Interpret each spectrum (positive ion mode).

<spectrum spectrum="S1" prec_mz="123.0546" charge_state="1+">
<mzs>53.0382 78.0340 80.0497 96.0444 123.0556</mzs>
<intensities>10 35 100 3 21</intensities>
<label>"C4H5+" "C5H4N+" "C5H6N+" "C5H6NO+" "C6H7N2O+ precursor"</label>
</spectrum>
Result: Putatively Nicotinamide (C6H6N2O, [M+H]+): N=C(O)c1cccnc1 Regioisomers cannot be ruled out by MS2. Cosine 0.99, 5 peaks. RT 57 s.

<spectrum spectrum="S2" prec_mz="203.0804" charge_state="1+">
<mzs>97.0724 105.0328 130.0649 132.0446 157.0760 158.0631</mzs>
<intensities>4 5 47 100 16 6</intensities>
<label>"" "C7H5O+" "C9H8N+" "C8H6NO+" "C10H9N2+" ""</label>
</spectrum>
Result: Ion C11H11N2O2+, likely [M+H]+ of C11H10N2O2; structure open. Estimated probability 0.79. RT 57 s.
Possible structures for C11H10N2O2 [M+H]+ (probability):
- Vasicinone, O=c1c2ccccc2nc2n1CCC2O: 26%
- O=C1c2ccccc2N2CC3NC3C12O: 3%
- none of these: 71%

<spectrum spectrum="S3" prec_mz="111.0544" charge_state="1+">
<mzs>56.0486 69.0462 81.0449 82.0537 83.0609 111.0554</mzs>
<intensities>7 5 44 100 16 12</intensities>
<label>"C3H6N+" "" "C4H5N2+" "" "C4H7N2+" "C5H7N2O+ precursor"</label>
</spectrum>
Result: Ion C5H7N2O+, likely [M+H]+ of C5H6N2O; structure open. Likely class: Azoles. Estimated probability 0.99. RT 58 s.
Possible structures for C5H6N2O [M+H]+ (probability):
- Imidazole-4-acetaldehyde, O=CCc1c[nH]cn1: 49%
- none of these: 51%

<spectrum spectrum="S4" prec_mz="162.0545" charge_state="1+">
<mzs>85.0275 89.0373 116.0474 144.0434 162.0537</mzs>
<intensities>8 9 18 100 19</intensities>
<label>"C4H5O2+" "C7H5+" "C8H6N+" "C9H6NO+" "C9H8NO2+ precursor"</label>
</spectrum>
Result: Ion C9H8NO2+, likely [M+H]+ of C9H7NO2; structure open. Estimated probability 0.98. RT 58 s.
Possible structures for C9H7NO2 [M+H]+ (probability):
- 2,4-Quinolinediol, Oc1cc(O)c2ccccc2n1: 21%
- 2,8-Quinolinediol, O=c1ccc2cccc(O)c2[nH]1: 6%
- quinoline-2,6-diol, Oc1ccc2nc(O)ccc2c1: 4%
- 7-hydroxy-1H-quinolin-2-one, O=c1ccc2ccc(O)cc2[nH]1: 4%
- none of these: 65%

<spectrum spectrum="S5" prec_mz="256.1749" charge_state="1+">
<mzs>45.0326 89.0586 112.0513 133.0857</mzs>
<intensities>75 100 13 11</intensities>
<label>"C2H5O+" "C4H9O2+" "" "C6H13O3+"</label>
</spectrum>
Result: Ion C10H26NO6+, likely [M+NH4]+ of C10H22O6; structure open. Estimated probability 0.94. RT 58 s.
Possible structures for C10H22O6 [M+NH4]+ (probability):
- pentaethylene glycol, OCCOCCOCCOCCOCCO: 16%
- none of these: 84%

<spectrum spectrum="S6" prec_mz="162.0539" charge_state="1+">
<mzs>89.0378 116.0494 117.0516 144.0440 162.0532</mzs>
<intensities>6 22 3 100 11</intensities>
<label>"C7H5+" "C8H6N+" "" "C9H6NO+" "C9H8NO2+ precursor"</label>
</spectrum>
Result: Ion C9H8NO2+, likely [M+H]+ of C9H7NO2; structure open. Estimated probability 0.99. RT 60 s.
Possible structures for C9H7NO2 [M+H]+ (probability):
- 2,4-Quinolinediol, Oc1cc(O)c2ccccc2n1: 22%
- 2,8-Quinolinediol, O=c1ccc2cccc(O)c2[nH]1: 6%
- quinoline-2,6-diol, Oc1ccc2nc(O)ccc2c1: 4%
- 7-hydroxy-1H-quinolin-2-one, O=c1ccc2ccc(O)cc2[nH]1: 4%
- none of these: 64%

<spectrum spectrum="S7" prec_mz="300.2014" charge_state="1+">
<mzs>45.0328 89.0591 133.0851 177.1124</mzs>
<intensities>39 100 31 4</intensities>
<label>"C2H5O+" "C4H9O2+ (piece *CCOCCO)" "C6H13O3+ (piece *CCOCCOCCO)" ""</label>
</spectrum>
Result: Best structure, with high confidence: Hexaethylene glycol, OCCOCCOCCOCCOCCOCCO (C12H26O7, [M+NH4]+). Estimated probability 0.91. RT 64 s.
Possible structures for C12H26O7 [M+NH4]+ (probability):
- Hexaethylene glycol, OCCOCCOCCOCCOCCOCCO: 91%
- none of these: 9%

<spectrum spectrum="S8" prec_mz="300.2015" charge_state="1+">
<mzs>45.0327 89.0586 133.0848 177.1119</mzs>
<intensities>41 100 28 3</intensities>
<label>"C2H5O+" "C4H9O2+ (piece *CCOCCO)" "C6H13O3+ (piece *CCOCCOCCO)" ""</label>
</spectrum>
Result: Best structure, with high confidence: Hexaethylene glycol, OCCOCCOCCOCCOCCOCCO (C12H26O7, [M+NH4]+). Estimated probability 0.91. RT 65 s.
Possible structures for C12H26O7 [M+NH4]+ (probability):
- Hexaethylene glycol, OCCOCCOCCOCCOCCOCCO: 91%
- none of these: 9%

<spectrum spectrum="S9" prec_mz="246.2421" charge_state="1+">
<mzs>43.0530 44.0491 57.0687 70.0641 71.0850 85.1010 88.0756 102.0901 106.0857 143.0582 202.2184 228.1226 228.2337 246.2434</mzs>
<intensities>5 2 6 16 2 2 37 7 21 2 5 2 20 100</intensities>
<label>"C3H7+" "" "C4H9+" "" "C5H11+" "C6H13+" "" "" "" "" "" "" "" "C14H32NO2+ precursor"</label>
</spectrum>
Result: The ion is C14H32NO2+. Estimated probability 1.00. RT 67 s.

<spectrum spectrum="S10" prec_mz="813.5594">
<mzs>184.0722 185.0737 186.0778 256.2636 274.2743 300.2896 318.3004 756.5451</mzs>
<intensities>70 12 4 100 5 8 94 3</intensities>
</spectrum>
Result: Unknown. RT 68 s.

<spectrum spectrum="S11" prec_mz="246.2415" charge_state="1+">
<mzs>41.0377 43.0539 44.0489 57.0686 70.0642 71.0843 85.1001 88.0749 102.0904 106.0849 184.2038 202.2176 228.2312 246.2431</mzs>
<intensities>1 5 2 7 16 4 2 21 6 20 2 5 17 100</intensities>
<label>"C3H5+" "C3H7+" "" "C4H9+" "" "C5H11+" "C6H13+" "" "" "" "C12H26N+" "C12H28NO+" "C14H30NO+" "C14H32NO2+ precursor"</label>
</spectrum>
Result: The ion is C14H32NO2+. Estimated probability 1.00. RT 72 s.

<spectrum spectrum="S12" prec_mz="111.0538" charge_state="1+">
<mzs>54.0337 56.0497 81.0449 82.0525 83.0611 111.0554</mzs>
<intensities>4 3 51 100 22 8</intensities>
<label>"" "" "C4H5N2+" "" "C4H7N2+" "C5H7N2O+ precursor"</label>
</spectrum>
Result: Ion C5H7N2O+, likely [M+H]+ of C5H6N2O; structure open. Estimated probability 1.00. RT 74 s.
Possible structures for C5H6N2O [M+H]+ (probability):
- Imidazole-4-acetaldehyde, O=CCc1c[nH]cn1: 49%
- none of these: 51%

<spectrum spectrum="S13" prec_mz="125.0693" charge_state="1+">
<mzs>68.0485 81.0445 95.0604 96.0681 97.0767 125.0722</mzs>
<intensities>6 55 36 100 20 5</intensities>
<label>"C4H6N+" "C4H5N2+" "C5H7N2+" "" "C5H9N2+" ""</label>
</spectrum>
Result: Ion C6H9N2O+, likely [M+H]+ of C6H8N2O; structure open. Estimated probability 0.96. RT 74 s.
Possible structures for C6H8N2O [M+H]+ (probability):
- 2-(3-methylimidazol-4-yl)acetaldehyde, Cn1cncc1CC=O: 20%
- Cn1cnc(CC=O)c1: 19%
- 4-methylpyrazine-1-carbaldehyde, CN1C=CN(C=O)C=C1: 3%
- none of these: 58%

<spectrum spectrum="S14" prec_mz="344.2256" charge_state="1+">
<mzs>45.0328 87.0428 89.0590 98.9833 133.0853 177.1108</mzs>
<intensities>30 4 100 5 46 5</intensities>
<label>"C2H5O+" "" "C4H9O2+ (piece *CCOCCO)" "" "C6H13O3+ (piece *CCOCCOCCO)" "C8H17O4+ (piece *CCOCCOCCOCCO)"</label>
</spectrum>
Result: Best structure, with high confidence: heptaethylene glycol, OCCOCCOCCOCCOCCOCCOCCO (C14H30O8, [M+NH4]+). Estimated probability 0.95. RT 74 s.
Possible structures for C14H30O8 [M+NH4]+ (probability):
- heptaethylene glycol, OCCOCCOCCOCCOCCOCCOCCO: 95%
- none of these: 5%

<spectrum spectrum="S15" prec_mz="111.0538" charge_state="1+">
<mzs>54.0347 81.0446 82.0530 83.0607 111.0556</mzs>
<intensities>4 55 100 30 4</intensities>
<label>"C3H4N+" "C4H5N2+" "" "C4H7N2+" "C5H7N2O+ precursor"</label>
</spectrum>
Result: Ion C5H7N2O+, likely [M+H]+ of C5H6N2O; structure open. Estimated probability 1.00. RT 76 s.
Possible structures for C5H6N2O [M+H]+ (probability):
- Imidazole-4-acetaldehyde, O=CCc1c[nH]cn1: 49%
- none of these: 51%

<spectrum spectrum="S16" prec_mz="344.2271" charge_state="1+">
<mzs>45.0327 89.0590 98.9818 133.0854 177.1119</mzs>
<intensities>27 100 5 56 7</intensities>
<label>"C2H5O+" "C4H9O2+ (piece *CCOCCO)" "" "C6H13O3+ (piece *CCOCCOCCO)" "C8H17O4+ (piece *CCOCCOCCOCCO)"</label>
</spectrum>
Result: Best structure, with high confidence: heptaethylene glycol, OCCOCCOCCOCCOCCOCCOCCO (C14H30O8, [M+NH4]+). Likely class: Organooxygen compounds. Estimated probability 0.92. RT 76 s.
Possible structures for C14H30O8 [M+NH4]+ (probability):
- heptaethylene glycol, OCCOCCOCCOCCOCCOCCOCCO: 92%
- none of these: 8%

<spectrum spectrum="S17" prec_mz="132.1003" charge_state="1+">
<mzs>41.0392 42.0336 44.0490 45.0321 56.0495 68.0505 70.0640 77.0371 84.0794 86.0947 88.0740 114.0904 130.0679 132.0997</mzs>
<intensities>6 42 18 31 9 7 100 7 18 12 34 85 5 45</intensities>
<label>"C3H5+" "C2H4N+" "C2H6N+" "C2H5O+" "C3H6N+" "C4H6N+" "C4H8N+" "" "C5H10N+" "C5H12N+" "C4H10NO+" "C6H12NO+" "" "C6H14NO2+ precursor"</label>
</spectrum>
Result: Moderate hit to 4-(2-Hydroxyethyl)morpholine, OCCN1CCOCC1; C6H13NO2 as [M+H]+. The formula is firmer than the structure. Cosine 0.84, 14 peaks. RT 77 s.

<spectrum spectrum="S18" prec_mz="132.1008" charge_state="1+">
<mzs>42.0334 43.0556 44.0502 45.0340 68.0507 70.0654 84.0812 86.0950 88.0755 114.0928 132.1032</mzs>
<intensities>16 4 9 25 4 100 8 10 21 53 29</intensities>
<label>"C2H4N+" "" "C2H6N+" "C2H5O+" "C4H6N+" "C4H8N+" "C5H10N+" "C5H12N+" "C4H10NO+" "" ""</label>
</spectrum>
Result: Level 3: C6H13NO2 | [M+H]+ | 4-(2-Hydroxyethyl)morpholine or isomer | OCCN1CCOCC1. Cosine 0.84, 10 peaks. RT 77 s.

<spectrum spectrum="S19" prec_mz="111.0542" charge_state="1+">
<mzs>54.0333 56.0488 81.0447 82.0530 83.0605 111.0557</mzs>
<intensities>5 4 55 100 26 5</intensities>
<label>"C3H4N+" "C3H6N+" "C4H5N2+" "" "C4H7N2+" "C5H7N2O+ precursor"</label>
</spectrum>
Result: Ion C5H7N2O+, likely [M+H]+ of C5H6N2O; structure open. Estimated probability 1.00. RT 79 s.
Possible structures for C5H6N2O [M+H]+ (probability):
- Imidazole-4-acetaldehyde, O=CCc1c[nH]cn1: 49%
- none of these: 51%

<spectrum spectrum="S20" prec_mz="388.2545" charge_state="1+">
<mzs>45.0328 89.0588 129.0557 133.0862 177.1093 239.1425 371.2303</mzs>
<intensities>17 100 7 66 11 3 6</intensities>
<label>"C2H5O+" "C4H9O2+ (piece *CCOCCO)" "" "C6H13O3+ (piece *CCOCCOCCO)" "C8H17O4+ (piece *CCOCCOCCOCCO)" "" ""</label>
</spectrum>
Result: Best structure, with high confidence: Octaethylene glycol, OCCOCCOCCOCCOCCOCCOCCOCCO (C16H34O9, [M+NH4]+). Estimated probability 0.91. RT 79 s.
Possible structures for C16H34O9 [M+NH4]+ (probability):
- Octaethylene glycol, OCCOCCOCCOCCOCCOCCOCCOCCO: 91%
- none of these: 9%

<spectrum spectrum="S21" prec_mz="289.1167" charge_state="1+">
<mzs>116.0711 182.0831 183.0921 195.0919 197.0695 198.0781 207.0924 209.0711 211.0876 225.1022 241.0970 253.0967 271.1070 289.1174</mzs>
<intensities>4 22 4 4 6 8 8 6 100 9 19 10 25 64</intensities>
<label>"" "" "" "" "C12H9N2O+" "" "C14H11N2+" "C13H9N2O+" "C13H11N2O+" "C14H13N2O+" "C14H13N2O2+" "C15H13N2O2+" "C15H15N2O3+" "C15H17N2O4+ precursor"</label>
</spectrum>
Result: Ion C15H17N2O4+, likely [M+H]+ of C15H16N2O4; structure open. Estimated probability 0.98. RT 87 s.
Possible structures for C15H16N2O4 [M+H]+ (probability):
- OCC(O)C(O)C(O)c1nccc2c1[nH]c1ccccc12 (in silico): 16%
- none of these: 84%

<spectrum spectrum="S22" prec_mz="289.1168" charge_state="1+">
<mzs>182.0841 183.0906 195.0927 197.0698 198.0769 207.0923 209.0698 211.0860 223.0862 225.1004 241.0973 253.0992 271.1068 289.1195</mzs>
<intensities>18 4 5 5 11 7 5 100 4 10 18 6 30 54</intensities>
<label>"" "" "C13H11N2+" "C12H9N2O+" "" "C14H11N2+" "C13H9N2O+" "C13H11N2O+" "" "C14H13N2O+" "C14H13N2O2+" "" "C15H15N2O3+" "C15H17N2O4+ precursor"</label>
</spectrum>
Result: Ion C15H17N2O4+, likely [M+H]+ of C15H16N2O4; structure open. Estimated probability 1.00. RT 92 s.
Possible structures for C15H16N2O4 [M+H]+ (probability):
- OCC(O)C(O)C(O)c1nccc2c1[nH]c1ccccc12 (in silico): 16%
- none of these: 84%

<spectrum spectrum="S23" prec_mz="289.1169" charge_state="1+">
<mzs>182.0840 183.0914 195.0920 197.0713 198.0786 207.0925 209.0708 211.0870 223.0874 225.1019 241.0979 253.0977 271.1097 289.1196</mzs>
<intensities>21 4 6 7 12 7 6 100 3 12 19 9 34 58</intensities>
<label>"" "C12H11N2+" "C13H11N2+" "C12H9N2O+" "" "C14H11N2+" "C13H9N2O+" "C13H11N2O+" "" "C14H13N2O+" "C14H13N2O2+" "C15H13N2O2+" "" "C15H17N2O4+ precursor"</label>
</spectrum>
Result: Ion C15H17N2O4+, likely [M+H]+ of C15H16N2O4; structure open. Estimated probability 1.00. RT 93 s.
Possible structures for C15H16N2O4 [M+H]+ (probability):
- OCC(O)C(O)C(O)c1nccc2c1[nH]c1ccccc12 (in silico): 16%
- none of these: 84%

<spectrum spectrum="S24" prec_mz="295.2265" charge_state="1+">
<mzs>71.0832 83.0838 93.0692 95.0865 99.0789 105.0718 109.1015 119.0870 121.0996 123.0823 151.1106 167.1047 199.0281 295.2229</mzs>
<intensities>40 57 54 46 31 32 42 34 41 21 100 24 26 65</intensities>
<label>"" "C6H11+" "C7H9+" "C7H11+" "C6H11O+" "" "C8H13+" "" "C9H13+" "" "C10H15O+" "C10H15O2+" "" "C18H31O3+ precursor"</label>
</spectrum>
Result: The ion is C18H31O3+. Estimated probability 0.91. RT 95 s.

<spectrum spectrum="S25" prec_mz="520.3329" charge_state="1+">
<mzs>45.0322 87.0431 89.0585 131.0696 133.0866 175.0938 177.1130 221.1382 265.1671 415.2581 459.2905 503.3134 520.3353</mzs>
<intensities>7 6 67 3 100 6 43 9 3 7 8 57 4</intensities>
<label>"C2H5O+" "C4H7O2+" "C4H9O2+" "" "C6H13O3+" "C8H15O4+" "" "C10H21O5+" "" "" "" "" "C22H50NO12+ precursor"</label>
</spectrum>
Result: The ion is C22H50NO12+. Estimated probability 0.97. RT 99 s.

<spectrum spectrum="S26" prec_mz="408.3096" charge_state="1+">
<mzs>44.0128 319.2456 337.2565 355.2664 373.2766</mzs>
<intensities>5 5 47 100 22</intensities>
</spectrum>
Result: The ion is C24H42NO4+. Likely class: Steroids and steroid derivatives. Estimated probability 1.00. RT 102 s.

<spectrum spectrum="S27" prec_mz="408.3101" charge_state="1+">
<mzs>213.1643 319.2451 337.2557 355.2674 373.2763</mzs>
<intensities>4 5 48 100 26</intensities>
<label>"C16H21+" "" "" "" ""</label>
</spectrum>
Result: The ion is C24H42NO4+. Estimated probability 1.00. RT 103 s.

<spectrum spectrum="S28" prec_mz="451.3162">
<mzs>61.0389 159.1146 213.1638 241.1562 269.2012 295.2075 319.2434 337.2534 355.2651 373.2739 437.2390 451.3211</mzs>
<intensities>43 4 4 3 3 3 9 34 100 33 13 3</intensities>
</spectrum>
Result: Unassigned. RT 103 s.

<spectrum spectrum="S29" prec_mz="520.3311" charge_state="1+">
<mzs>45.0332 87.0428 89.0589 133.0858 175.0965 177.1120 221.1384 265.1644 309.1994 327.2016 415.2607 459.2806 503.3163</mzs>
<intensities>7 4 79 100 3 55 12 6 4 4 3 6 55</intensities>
<label>"" "C4H7O2+" "C4H9O2+" "C6H13O3+" "C8H15O4+" "C8H17O4+" "C10H21O5+" "" "" "" "" "" ""</label>
</spectrum>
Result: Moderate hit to undecaethylene glycol, OCCOCCOCCOCCOCCOCCOCCOCCOCCOCCOCCO; C22H46O12 as [M+NH4]+. The formula is firmer than the structure. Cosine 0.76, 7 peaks. RT 105 s.

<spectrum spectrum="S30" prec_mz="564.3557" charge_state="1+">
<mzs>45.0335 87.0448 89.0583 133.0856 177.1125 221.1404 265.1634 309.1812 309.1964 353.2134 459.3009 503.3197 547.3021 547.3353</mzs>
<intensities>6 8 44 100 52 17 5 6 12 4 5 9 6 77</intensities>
<label>"" "C4H7O2+" "C4H9O2+" "C6H13O3+" "C8H17O4+" "" "C12H25O6+" "" "" "" "" "" "" "C24H51O13+"</label>
</spectrum>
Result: Tentative: dodecaethylene glycol (C24H50O13, [M+NH4]+), OCCOCCOCCOCCOCCOCCOCCOCCOCCOCCOCCOCCO, or a close isomer. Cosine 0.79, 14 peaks. RT 106 s.

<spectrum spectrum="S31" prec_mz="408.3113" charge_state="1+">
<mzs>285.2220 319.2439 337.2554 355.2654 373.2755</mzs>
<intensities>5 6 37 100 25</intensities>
<label>"" "" "" "" "C24H37O3+"</label>
</spectrum>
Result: The ion is C24H42NO4+. Likely class: Steroids and steroid derivatives. Estimated probability 1.00. RT 106 s.

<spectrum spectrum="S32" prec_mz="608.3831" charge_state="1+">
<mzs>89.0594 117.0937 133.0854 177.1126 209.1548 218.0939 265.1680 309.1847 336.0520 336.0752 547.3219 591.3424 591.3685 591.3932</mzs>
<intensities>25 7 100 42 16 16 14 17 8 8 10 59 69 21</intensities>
<label>"C4H9O2+ (piece *CCOCCO)" "" "C6H13O3+ (piece *CCOCCOCCO)" "C8H17O4+ (piece *CCOCCOCCOCCO)" "C13H21O2+" "C16H12N+" "" "C21H25O2+" "" "" "" "" "" ""</label>
</spectrum>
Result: Best structure, with high confidence: HO-PEG13-OH, OCCOCCOCCOCCOCCOCCOCCOCCOCCOCCOCCOCCOCCO (C26H54O14, [M+NH4]+). Estimated probability 0.96. RT 112 s.
Possible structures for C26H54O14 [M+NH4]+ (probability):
- HO-PEG13-OH, OCCOCCOCCOCCOCCOCCOCCOCCOCCOCCOCCOCCOCCO: 96%
- none of these: 4%

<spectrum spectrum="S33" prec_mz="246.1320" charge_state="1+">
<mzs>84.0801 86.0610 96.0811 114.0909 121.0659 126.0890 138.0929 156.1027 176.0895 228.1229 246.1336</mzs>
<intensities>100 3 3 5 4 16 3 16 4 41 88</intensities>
<label>"C5H10N+" "" "" "C6H12NO+" "C8H9O+" "C7H12NO+" "" "C8H14NO2+" "" "C11H18NO4+" "C11H20NO5+ precursor"</label>
</spectrum>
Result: The ion is C11H20NO5+. Estimated probability 0.99. RT 114 s.

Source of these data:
Preparation in this study: UPLC-QTOF-MS of vinegar, positive mode.
Study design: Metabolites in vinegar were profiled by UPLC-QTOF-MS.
Run type: pooled QC
Method: positive mode UPLC-QTOF
Study: Analysis of metabolites in vinegar using UPLC-Qtof-MS
Keywords: vinegar
Accession: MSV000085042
